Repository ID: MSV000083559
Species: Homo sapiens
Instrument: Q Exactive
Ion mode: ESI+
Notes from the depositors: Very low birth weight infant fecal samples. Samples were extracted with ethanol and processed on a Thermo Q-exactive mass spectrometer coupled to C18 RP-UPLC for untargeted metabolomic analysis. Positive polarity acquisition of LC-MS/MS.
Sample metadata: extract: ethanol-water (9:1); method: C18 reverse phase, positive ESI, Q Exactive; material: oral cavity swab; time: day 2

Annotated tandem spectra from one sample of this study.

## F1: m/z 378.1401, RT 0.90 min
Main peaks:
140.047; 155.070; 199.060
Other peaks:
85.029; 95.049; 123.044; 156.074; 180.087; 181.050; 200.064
[M+NH4]+ of C15H20O10: Glucosyringic acid, COc1cc(C(=O)O)cc(OC)c1OC1OC(CO)C(O)C(O)C1O, or an isomer much like it. Likely class: Tannins. (p = 0.94).
Candidates for C15H20O10 [M+NH4]+, with the chance of each: Glucosyringic acid, COc1cc(C(=O)O)cc(OC)c1OC1OC(CO)C(O)C(O)C1O 40%; Benzoic acid + 1O, 2MeO, O-Hex, COc1cc(C(=O)OC2OC(CO)C(O)C(O)C2O)cc(OC)c1O 12%; something else 48%
Peaks: 199.060: C9H11O5+; 181.050: C9H9O4+; 180.087: C6H14NO5+; 155.070: C8H11O3+; 140.047: C7H8O3+•; 123.044: C7H7O2+; 95.049: C6H7O+; 85.029: C4H5O2+

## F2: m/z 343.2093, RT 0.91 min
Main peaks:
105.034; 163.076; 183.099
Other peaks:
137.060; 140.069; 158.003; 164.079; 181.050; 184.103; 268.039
The ion is C16H32NaO6+. (p = 0.97).
Peaks: 183.099: C8H16NaO3+; 163.076: C10H11O2+; 105.034: C7H5O+

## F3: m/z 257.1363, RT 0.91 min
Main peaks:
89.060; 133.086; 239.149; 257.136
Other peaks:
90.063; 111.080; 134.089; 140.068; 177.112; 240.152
No confident match or formula.

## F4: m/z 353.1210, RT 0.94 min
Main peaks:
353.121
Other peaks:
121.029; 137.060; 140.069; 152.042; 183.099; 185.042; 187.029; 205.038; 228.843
Ion C15H22NaO8+, likely [M+Na]+ of C15H22O8; structure open. (p = 0.92).
Peaks: 353.121: C15H22NaO8+ (precursor); 185.042: C6H10NaO5+; 183.099: C8H16NaO3+; 137.060: C8H9O2+; 121.029: C7H5O2+

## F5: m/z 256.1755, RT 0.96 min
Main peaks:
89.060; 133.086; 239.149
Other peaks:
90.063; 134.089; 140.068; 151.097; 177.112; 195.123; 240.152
pentaethylene glycol, OCCOCCOCCOCCOCCO; C10H22O6, [M+NH4]+. No standard was run. Likely class: Organooxygen compounds. (p = 0.91).
Candidates for C10H22O6 [M+NH4]+, with the chance of each: pentaethylene glycol, OCCOCCOCCOCCOCCO 91%; something else 9%
Peaks: 239.149: C10H23O6+ (loss of NH3); 195.123: C8H19O5+ (loss of C2H7NO); 177.112: C8H17O4+ (loss of C2H9NO2); 151.097: C6H15O4+; 133.086: C6H13O3+; 89.060: C4H9O2+

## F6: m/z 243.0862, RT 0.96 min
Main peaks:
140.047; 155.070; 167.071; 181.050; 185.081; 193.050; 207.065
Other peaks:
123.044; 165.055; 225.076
Ion C11H15O6+, likely [M+H]+ of C11H14O6; structure open. Likely class: Organooxygen compounds. (p = 0.97).
Candidates for C11H14O6 [M+H]+, with the chance of each: 2,3-dihydroxy-1-(4-hydroxy-3,5-dimethoxyphenyl)propan-1-one, COc1cc(C(=O)C(O)CO)cc(OC)c1O 48%; methyl 2-hydroxy-2-(4-hydroxy-3,5-dimethoxyphenyl)acetate, COC(=O)C(O)c1cc(OC)c(O)c(OC)c1 4%; something else 48%
Peaks: 225.076: C11H13O5+ (loss of H2O); 207.065: C11H11O4+ (loss of 2 H2O); 193.050: C10H9O4+ (loss of CH6O2); 185.081: C9H13O4+ (loss of C2H2O2); 181.050: C9H9O4+ (loss of C2H6O2); 167.071: C9H11O3+ (loss of C2H4O3); 165.055: C9H9O3+ (loss of C2H6O3); 155.070: C8H11O3+ (loss of C3H4O3); 140.047: C7H8O3+•; 123.044: C7H7O2+

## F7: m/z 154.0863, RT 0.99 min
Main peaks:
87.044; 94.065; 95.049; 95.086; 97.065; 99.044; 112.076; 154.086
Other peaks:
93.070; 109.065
The ion is C8H12NO2+. (p = 0.99).
Peaks: 154.086: C8H12NO2+ (precursor); 112.076: C6H10NO+ (loss of C2H2O); 109.065: C7H9O+ (loss of CH3NO); 99.044: C5H7O2+ (loss of C3H5N); 97.065: C6H9O+ (loss of C2H3NO); 95.086: C7H11+ (loss of CHNO2); 95.049: C6H7O+ (loss of C2H5NO); 94.065: C6H8N+ (loss of C2H4O2); 93.070: C7H9+ (loss of CH3NO2); 87.044: C4H7O2+ (loss of C4H5N)

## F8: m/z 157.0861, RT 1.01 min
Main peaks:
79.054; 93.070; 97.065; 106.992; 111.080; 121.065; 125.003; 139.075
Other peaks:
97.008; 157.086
The ion is C8H13O3+. (p = 1.00).
Peaks: 157.086: C8H13O3+ (precursor); 139.075: C8H11O2+ (loss of H2O); 121.065: C8H9O+ (loss of 2 H2O); 111.080: C7H11O+ (loss of CH2O2); 97.065: C6H9O+ (loss of C2H4O2); 93.070: C7H9+ (loss of CH2O2 + H2O); 79.054: C6H7+ (loss of C2H6O3)

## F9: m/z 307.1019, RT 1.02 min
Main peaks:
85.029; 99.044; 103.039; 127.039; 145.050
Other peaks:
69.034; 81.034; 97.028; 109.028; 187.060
The ion is C12H19O9+. (p = 1.00).
Candidates, with the chance of each: CC(O)(CC(=O)O)CC(=O)OCC1OC(O)C(O)C(O)C1O as [M+H-H2O]+ 30%; OCC1=CC(O)C(O)C(OC2C(CO)OC(O)C(O)C2O)O1 as [M+H-H2O]+ 4%; CC(=O)OCC1OC(OC2COC(=O)C2)C(O)C(O)C1O as [M+H]+ (in silico) 4%; something else 62%
Peaks: 187.060: C8H11O5+; 145.050: C6H9O4+; 127.039: C6H7O3+; 109.028: C6H5O2+; 103.039: C4H7O3+; 99.044: C5H7O2+; 97.028: C5H5O2+; 85.029: C4H5O2+; 81.034: C5H5O+; 69.034: C4H5O+

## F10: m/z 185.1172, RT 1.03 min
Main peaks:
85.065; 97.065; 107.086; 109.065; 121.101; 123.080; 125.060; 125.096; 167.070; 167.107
Ion C10H17O3+, likely [M+H]+ of C10H16O3; structure open. (p = 0.87).
Candidates for C10H16O3 [M+H]+, with the chance of each: 3-isopropenyl-6-oxoheptanoic acid, C=C(C)C(CCC(C)=O)CC(=O)O 14%; something else 86%
Peaks: 167.107: C10H15O2+ (loss of H2O); 125.096: C8H13O+ (loss of C2H4O2); 125.060: C7H9O2+ (loss of C3H8O); 121.101: C9H13+ (loss of CH2O2 + H2O); 109.065: C7H9O+ (loss of C3H8O2); 107.086: C8H11+ (loss of C2H6O3); 97.065: C6H9O+ (loss of C4H8O2); 85.065: C5H9O+

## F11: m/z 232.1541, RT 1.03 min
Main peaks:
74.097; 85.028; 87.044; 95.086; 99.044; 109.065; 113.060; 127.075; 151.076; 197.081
The ion is C11H22NO4+. (p = 0.98).
Peaks: 151.076: C9H11O2+ (loss of C2H11NO2); 127.075: C7H11O2+; 113.060: C6H9O2+; 109.065: C7H9O+; 99.044: C5H7O2+; 95.086: C7H11+; 87.044: C4H7O2+; 85.028: C4H5O2+

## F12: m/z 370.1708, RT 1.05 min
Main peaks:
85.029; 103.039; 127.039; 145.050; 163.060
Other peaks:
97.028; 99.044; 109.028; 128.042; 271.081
Ion C14H28NO10+, likely [M+NH4]+ of C14H24O10; structure open. Likely class: Saccharolipids. (p = 1.00).
Candidates for C14H24O10 [M+NH4]+, with the chance of each: CCOC1OC(COC(=O)CC(C)(O)CC(=O)O)C(O)C(O)C1O 23%; CCOC1OC(CO)C(OC(=O)CC(C)(O)CC(=O)O)C(O)C1O 7%; something else 70%
Peaks: 271.081: C12H15O7+ (loss of C2H13NO3); 163.060: C6H11O5+; 145.050: C6H9O4+; 127.039: C6H7O3+; 109.028: C6H5O2+; 103.039: C4H7O3+; 99.044: C5H7O2+; 97.028: C5H5O2+; 85.029: C4H5O2+

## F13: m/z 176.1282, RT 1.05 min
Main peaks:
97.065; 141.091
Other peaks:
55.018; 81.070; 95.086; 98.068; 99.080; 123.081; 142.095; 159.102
Ion C8H18NO3+, likely [M+NH4]+ of C8H14O3; structure open. (p = 0.96).
Candidates for C8H14O3 [M+NH4]+, with the chance of each: 5-ethyl-5-[(1R)-1-hydroxyethyl]oxolan-2-one, CCC1(C(C)O)CCC(=O)O1 5%; 4-ethyl-5-oxohexanoic acid, CCC(CCC(=O)O)C(C)=O 5%; 6-(1-hydroxyethyl)-5-methyloxan-2-one, CC(O)C1OC(=O)CCC1C 4%; something else 86%
Peaks: 159.102: C8H15O3+ (loss of NH3); 141.091: C8H13O2+ (loss of H2O + NH3); 99.080: C6H11O+ (loss of C2H7NO2); 97.065: C6H9O+ (loss of C2H9NO2); 81.070: C6H9+ (loss of C2H9NO3)

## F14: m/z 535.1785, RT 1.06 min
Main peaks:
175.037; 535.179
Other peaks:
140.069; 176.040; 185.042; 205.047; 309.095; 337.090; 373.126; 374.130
The ion is C24H32NaO12+. (p = 0.91).
Peaks: 535.179: C24H32NaO12+ (precursor); 373.126: C18H22NaO7+; 185.042: C6H10NaO5+; 175.037: C8H8NaO3+

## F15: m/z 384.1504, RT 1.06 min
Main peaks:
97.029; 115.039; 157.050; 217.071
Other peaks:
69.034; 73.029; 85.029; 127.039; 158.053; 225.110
Ion C14H26NO11+, likely [M+NH4]+ of C14H22O11; structure open. Likely class: Organooxygen compounds. (p = 0.99).
Peaks: 217.071: C9H13O6+; 157.050: C7H9O4+; 127.039: C6H7O3+; 115.039: C5H7O3+; 97.029: C5H5O2+; 85.029: C4H5O2+; 73.029: C3H5O2+; 69.034: C4H5O+

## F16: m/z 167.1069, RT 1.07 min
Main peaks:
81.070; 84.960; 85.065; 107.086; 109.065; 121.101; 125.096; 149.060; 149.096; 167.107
The ion is C10H15O2+. (p = 1.00).
Peaks: 167.107: C10H15O2+ (precursor); 149.096: C10H13O+ (loss of H2O); 125.096: C8H13O+ (loss of C2H2O); 121.101: C9H13+ (loss of CH2O2); 109.065: C7H9O+ (loss of C3H6O); 107.086: C8H11+ (loss of C2H4O2); 85.065: C5H9O+ (loss of C5H6O); 81.070: C6H9+ (loss of C4H6O2)

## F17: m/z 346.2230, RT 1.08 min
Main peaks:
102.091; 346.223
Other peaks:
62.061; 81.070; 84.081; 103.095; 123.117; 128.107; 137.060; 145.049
Ion C17H32NO6+, likely [M+H]+ of C17H31NO6; structure open. (p = 0.99).
Candidates for C17H31NO6 [M+H]+, with the chance of each: CC1(C)CC(OC(=O)CCC(=O)OCCO)CC(C)(C)N1CCO (in silico) 16%; CC1(C)CC(OCCOC(=O)CCC(=O)O)CC(C)(C)N1CCO (in silico) 5%; something else 79%
Peaks: 346.223: C17H32NO6+ (precursor); 145.049: C6H9O4+; 123.117: C9H15+; 102.091: C5H12NO+; 81.070: C6H9+; 62.061: C2H8NO+

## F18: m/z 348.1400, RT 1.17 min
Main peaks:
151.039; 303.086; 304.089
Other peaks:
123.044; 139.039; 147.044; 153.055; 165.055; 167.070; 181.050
No confident match or formula.

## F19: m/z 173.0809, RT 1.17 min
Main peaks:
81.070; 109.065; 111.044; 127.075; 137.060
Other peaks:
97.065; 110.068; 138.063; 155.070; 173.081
The ion is C8H13O4+. (p = 1.00).
Peaks: 173.081: C8H13O4+ (precursor); 155.070: C8H11O3+ (loss of H2O); 137.060: C8H9O2+ (loss of 2 H2O); 127.075: C7H11O2+ (loss of CH2O2); 111.044: C6H7O2+ (loss of C2H6O2); 109.065: C7H9O+ (loss of CH2O2 + H2O); 97.065: C6H9O+ (loss of C2H4O3); 81.070: C6H9+ (loss of C2H4O4)

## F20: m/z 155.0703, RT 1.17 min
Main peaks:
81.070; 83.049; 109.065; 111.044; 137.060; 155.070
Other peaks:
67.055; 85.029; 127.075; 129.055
The ion is C8H11O3+. (p = 1.00).
Peaks: 155.070: C8H11O3+ (precursor); 137.060: C8H9O2+ (loss of H2O); 129.055: C6H9O3+ (loss of C2H2); 127.075: C7H11O2+ (loss of CO); 111.044: C6H7O2+ (loss of C2H4O); 109.065: C7H9O+ (loss of CH2O2); 85.029: C4H5O2+ (loss of C4H6O); 83.049: C5H7O+ (loss of C3H4O2); 81.070: C6H9+ (loss of C2H2O3); 67.055: C5H7+ (loss of C3H4O3)

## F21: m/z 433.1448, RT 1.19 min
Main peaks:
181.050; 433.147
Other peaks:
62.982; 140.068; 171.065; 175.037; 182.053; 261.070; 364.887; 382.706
No confident match or formula.

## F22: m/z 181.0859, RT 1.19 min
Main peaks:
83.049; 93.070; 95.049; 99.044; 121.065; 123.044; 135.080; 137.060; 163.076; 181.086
The ion is C10H13O3+. (p = 1.00).
Peaks: 181.086: C10H13O3+ (precursor); 163.076: C10H11O2+ (loss of H2O); 137.060: C8H9O2+ (loss of C2H4O); 135.080: C9H11O+ (loss of CH2O2); 123.044: C7H7O2+ (loss of C3H6O); 121.065: C8H9O+ (loss of C2H4O2); 99.044: C5H7O2+ (loss of C5H6O); 95.049: C6H7O+ (loss of C4H6O2); 93.070: C7H9+ (loss of C3H4O3); 83.049: C5H7O+ (loss of C5H6O2)

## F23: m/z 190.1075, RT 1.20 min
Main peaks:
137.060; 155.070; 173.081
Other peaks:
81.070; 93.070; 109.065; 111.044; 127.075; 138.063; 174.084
The ion is C8H16NO4+. (p = 1.00).
Peaks: 173.081: C8H13O4+ (loss of NH3); 155.070: C8H11O3+ (loss of H2O + NH3); 137.060: C8H9O2+ (loss of 2 H2O + NH3); 127.075: C7H11O2+ (loss of CH5NO2); 111.044: C6H7O2+ (loss of C2H9NO2); 109.065: C7H9O+ (loss of CH7NO3); 93.070: C7H9+ (loss of CH7NO4); 81.070: C6H9+

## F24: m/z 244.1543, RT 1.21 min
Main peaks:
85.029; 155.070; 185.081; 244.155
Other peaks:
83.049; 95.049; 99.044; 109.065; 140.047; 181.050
[M+H]+ of CAR 5:1, C12H21NO4 (rule-based lipid annotation).
Peaks: 244.155: C12H22NO4+ (precursor); 185.081: C9H13O4+ (loss of C3H9N); 155.070: C8H11O3+ (loss of C4H11NO); 140.047: C7H8O3+•; 109.065: C7H9O+; 99.044: C5H7O2+; 95.049: C6H7O+; 85.029: C4H5O2+; 83.049: C5H7O+

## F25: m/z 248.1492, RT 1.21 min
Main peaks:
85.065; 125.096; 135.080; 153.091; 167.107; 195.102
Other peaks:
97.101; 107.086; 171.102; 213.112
The ion is C11H22NO5+. (p = 1.00).
Peaks: 213.112: C11H17O4+ (loss of H2O + NH3); 195.102: C11H15O3+ (loss of 2 H2O + NH3); 171.102: C9H15O3+ (loss of C2H7NO2); 167.107: C10H15O2+ (loss of CH7NO3); 153.091: C9H13O2+ (loss of C2H9NO3); 135.080: C9H11O+; 125.096: C8H13O+; 107.086: C8H11+; 97.101: C7H13+; 85.065: C5H9O+

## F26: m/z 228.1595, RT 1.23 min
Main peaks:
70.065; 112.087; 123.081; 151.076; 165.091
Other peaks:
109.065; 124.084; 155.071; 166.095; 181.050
The ion is C12H22NO3+. (p = 1.00).
Peaks: 165.091: C10H13O2+ (loss of C2H9NO); 155.071: C8H11O3+ (loss of C4H11N); 151.076: C9H11O2+ (loss of C3H11NO); 109.065: C7H9O+

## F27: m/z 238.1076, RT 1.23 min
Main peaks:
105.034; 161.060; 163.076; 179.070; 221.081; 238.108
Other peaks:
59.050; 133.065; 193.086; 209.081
Ion C12H16NO4+, likely [M+NH4]+ of C12H12O4; structure open. (p = 0.85).
Peaks: 238.108: C12H16NO4+ (precursor); 221.081: C12H13O4+ (loss of NH3); 209.081: C11H13O4+ (loss of CH3N); 193.086: C11H13O3+ (loss of CH3NO); 179.070: C10H11O3+ (loss of C2H5NO); 163.076: C10H11O2+ (loss of C2H5NO2); 161.060: C10H9O2+ (loss of C2H7NO2); 133.065: C9H9O+; 105.034: C7H5O+; 59.050: C3H7O+

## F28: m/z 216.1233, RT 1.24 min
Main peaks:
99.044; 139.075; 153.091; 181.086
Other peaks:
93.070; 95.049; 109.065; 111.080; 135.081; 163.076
Ion C10H18NO4+, likely [M+NH4]+ of C10H14O4; structure open. (p = 1.00).
Candidates for C10H14O4 [M+NH4]+, with the chance of each: 1-(2-methyl-5-oxooxolan-2-yl)pentane-1,4-dione, CC(=O)CCC(=O)C1(C)CCC(=O)O1 23%; CC1C2OC3(C)CC(=O)C1CC3(O)O2 3%; something else 74%
Peaks: 181.086: C10H13O3+ (loss of H2O + NH3); 163.076: C10H11O2+ (loss of 2 H2O + NH3); 153.091: C9H13O2+ (loss of CH5NO2); 139.075: C8H11O2+ (loss of C2H7NO2); 135.081: C9H11O+ (loss of CH7NO3); 111.080: C7H11O+; 109.065: C7H9O+; 99.044: C5H7O2+; 95.049: C6H7O+; 93.070: C7H9+

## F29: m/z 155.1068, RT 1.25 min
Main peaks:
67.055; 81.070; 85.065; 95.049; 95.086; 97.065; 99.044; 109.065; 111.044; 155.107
The ion is C9H15O2+. (p = 1.00).
Peaks: 155.107: C9H15O2+ (precursor); 111.044: C6H7O2+ (loss of C3H8); 109.065: C7H9O+ (loss of C2H6O); 99.044: C5H7O2+ (loss of C4H8); 97.065: C6H9O+ (loss of C3H6O); 95.086: C7H11+ (loss of C2H4O2); 95.049: C6H7O+ (loss of C3H8O); 85.065: C5H9O+ (loss of C4H6O); 81.070: C6H9+ (loss of C3H6O2); 67.055: C5H7+ (loss of C4H8O2)

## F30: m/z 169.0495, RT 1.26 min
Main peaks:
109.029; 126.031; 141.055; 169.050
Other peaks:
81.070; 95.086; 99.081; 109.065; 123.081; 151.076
Ion C8H9O4+, likely [M+H]+ of C8H8O4; structure open. (p = 0.84).
Candidates for C8H8O4 [M+H]+, with the chance of each: (2-hydroxy-4-methoxyphenyl) formate, COc1ccc(OC=O)c(O)c1 10%; 2,6-Dimethoxyquinone, COC1=CC(=O)C=C(OC)C1=O 6%; something else 84%
Peaks: 169.050: C8H9O4+ (precursor); 141.055: C7H9O3+ (loss of CO); 126.031: C6H6O3+•; 109.029: C6H5O2+ (loss of C2H4O2); 81.070: C6H9+ (loss of C2O4)
